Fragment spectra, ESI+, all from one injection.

MsmsSpectrum(title=1, prec_mz=474.2564, z="1+", Mz=np.array([84.048, 86.097, 98.027, 115.053, 141.106, 154.018, 155.116, 183.110, 183.123, 200.139, 212.034, 227.072, 228.135, 234.166, 245.190, 247.135, 341.207, 456.178]), int=np.array([8, 91, 7, 5, 12, 8, 28, 24, 24, 100, 10, 14, 82, 14, 25, 28, 29, 38]), assignment=["", "C5H12N+", "", "", "", "", "", "C4H15N4O4+", "", "C9H18N3O2+", "", "C14H11O3+", "C10H18N3O3+", "", "C17H25O+", "C18H17N+•", "C17H29N2O5+ loss of C3H7N3O3", ""])
Result: Likely formula C20H35N5O8 ([M+H]+, ion C20H36N5O8+). Confidence 0.93. It comes off at 6.1 min.

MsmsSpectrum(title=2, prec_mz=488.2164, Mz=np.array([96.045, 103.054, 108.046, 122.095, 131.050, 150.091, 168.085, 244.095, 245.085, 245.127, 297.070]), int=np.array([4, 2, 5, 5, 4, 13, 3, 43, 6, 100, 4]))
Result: Unassigned. It comes off at 6.0 min.

MsmsSpectrum(title=3, prec_mz=376.2082, z="1+", Mz=np.array([57.060, 72.045, 86.097, 100.037, 118.050, 145.054, 145.066, 167.076, 176.964, 185.126, 231.135, 234.107, 259.134, 270.142, 271.098, 283.131, 358.207, 376.210]), int=np.array([3, 16, 31, 5, 37, 6, 6, 6, 2, 8, 100, 7, 18, 8, 8, 4, 7, 16]), assignment=["", "C3H6NO+", "C5H12N+", "", "C4H8NO3+", "", "C10H9O+", "", "", "", "C10H19N2O4+ loss of C6H11NO3", "", "", "", "", "", "", "C16H30N3O7+ (precursor)"])
Result: Likely formula C16H29N3O7 ([M+H]+, ion C16H30N3O7+). Confidence 0.96. It comes off at 6.0 min.
Candidates for C16H29N3O7 [M+H]+, with the chance of each: CCC(C)C(NC(=O)C(N)CC(O)C(=O)O)C(=O)NC(C(=O)O)C(C)C (in silico): 7%; CC(C)CC(NC(=O)C(N)CC(O)C(=O)O)C(=O)NC(C(=O)O)C(C)C (in silico): 4%; not listed: 89%

MsmsSpectrum(title=4, prec_mz=428.2508, z="1+", Mz=np.array([55.058, 70.065, 72.083, 116.071, 124.076, 127.086, 141.103, 154.084, 169.097, 186.124, 197.093, 214.119, 215.136, 253.156, 268.164, 285.193, 313.189, 428.245]), int=np.array([4, 3, 29, 9, 3, 6, 5, 7, 20, 19, 20, 100, 13, 5, 6, 5, 34, 3]), assignment=["", "", "", "C5H10NO2+", "", "", "C7H13N2O+", "", "C8H13N2O2+", "C8H16N3O2+", "C9H13N2O3+", "C9H16N3O3+", "", "C13H21N2O3+ loss of C6H13N3O3", "", "C13H25N4O3+ loss of C6H9NO3", "", ""])
Result: Likely formula C19H33N5O6 ([M+H]+, ion C19H34N5O6+). Likely class: Carboxylic acids and derivatives. Confidence 0.99. It comes off at 6.0 min.
Candidates for C19H33N5O6 [M+H]+, with the chance of each: CC(C)C(N)C(=O)NC(CC(N)=O)C(=O)NC(C(=O)N1CCCC1C(=O)O)C(C)C (in silico): 10%; CC(C)C(NC(=O)C(N)CC(N)=O)C(=O)NC(C(=O)N1CCCC1C(=O)O)C(C)C (in silico): 6%; not listed: 84%

MsmsSpectrum(title=5, prec_mz=244.0970, z="1+", Mz=np.array([51.027, 68.051, 77.040, 79.055, 91.055, 93.071, 96.045, 103.055, 105.070, 107.049, 121.064, 131.050, 149.060, 198.092, 244.098]), int=np.array([5, 3, 35, 55, 3, 3, 61, 100, 3, 27, 2, 22, 5, 2, 27]), assignment=["", "", "", "C6H7+ loss of C8H7NO3", "", "", "C5H6NO+ loss of C9H8O2", "C8H7+ loss of C6H7NO3", "", "C7H7O+ loss of C7H7NO2", "", "C9H7O+ loss of C5H7NO2", "C9H9O2+ loss of C5H5NO", "", "C14H14NO3+ (precursor)"])
Result: The ion is C14H14NO3+. Confidence 1.00. It comes off at 6.0 min.

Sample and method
Source given for the study: vinegar
Mass spectrometer: Agilent 5977B,  TripleTOF5600
Material: commercial vinegar
Project: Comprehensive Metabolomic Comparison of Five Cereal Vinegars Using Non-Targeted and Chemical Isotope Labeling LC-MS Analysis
Tags: GC-MS, LC-MS
